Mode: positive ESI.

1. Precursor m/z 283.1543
223.1325:100[C13H19O3+ (C2H4O2 lost)] 181.0862:90[C10H13O3+] 265.1437:88[C15H21O4+ (H2O lost)] 205.1225:77[C13H17O2+ (C2H6O3 lost)] 107.0857:64[C8H11+] 219.1382:57[C14H19O2+ (CH2O2 + H2O lost)] 247.1329:52[C15H19O3+ (2 H2O lost)] 113.0599:46[C6H9O2+] 181.1221:45[C11H17O2+] 159.1171:44[C12H15+] 283.1534:42[C15H23O5+ (precursor)] 163.1120:42[C11H15O+] 205.0863:40[C12H13O3+ (C3H10O2 lost)] 123.0806:38[C8H11O+]
ID: Likely formula C15H22O5 ([M+H]+, ion C15H23O5+). tR 6.8 min.

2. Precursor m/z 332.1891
248.1319:100[C11H22NO3S+ (C5H8O lost)] 202.1261:59[C10H20NOS+] 169.1047:53[C10H17S+] 184.1156:33[C10H18NS+] 198.1490:27[C11H20NO2+] 167.0891:24[C10H15S+] 296.1682:19[C16H26NO2S+ (2 H2O lost)] 186.1313:17[C10H20NS+] 270.1889:14[C15H28NOS+ (CH2O3 lost)] 127.0577:14[C7H11S+] 332.1889:13[C16H30NO4S+ (precursor)] 102.0915:12[C5H12NO+] 141.0734:7[C8H13S+] 230.1212:6[C11H20NO2S+]
ID: Likely formula C16H29NO4S ([M+H]+, ion C16H30NO4S+). tR 6.8 min.

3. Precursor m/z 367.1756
349.1649:100[C19H25O6+ (H2O lost)] 303.1597:92[C18H23O4+ (CH2O2 + H2O lost)] 331.1542:69[C19H23O5+ (2 H2O lost)] 271.1332:68[C17H19O3+ (C2H8O4 lost)] 289.1439:67[C17H21O4+ (C2H6O3 lost)] 285.1490:61[C18H21O3+ (CH6O4 lost)] 119.0858:60[C9H11+] 243.1386:59[C16H19O2+] 367.1738:58[C19H27O7+ (precursor)] 229.1229:56[C15H17O2+] 257.1545:55[C17H21O2+] 331.1908:53 321.1702:53[C18H25O5+ (CH2O2 lost)] 159.1171:51[C12H15+]
ID: Likely formula C19H26O7 ([M+H]+, ion C19H27O7+). tR 6.8 min.
Possible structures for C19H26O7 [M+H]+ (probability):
Longilactone, CC1=CC(=O)C(O)C2(C)C1C(O)C1OC(=O)C3C(C)C(O)C(O)C2C13C (0.08)
CC1C2OC(=O)C1C1(C)C(=O)C=C3C(C)(O)CC(O)C(O)C3(C)C1C2O (0.03)
something else (0.89)

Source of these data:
Source given for the study: environmental samples
Instrument: Q Exactive
Material: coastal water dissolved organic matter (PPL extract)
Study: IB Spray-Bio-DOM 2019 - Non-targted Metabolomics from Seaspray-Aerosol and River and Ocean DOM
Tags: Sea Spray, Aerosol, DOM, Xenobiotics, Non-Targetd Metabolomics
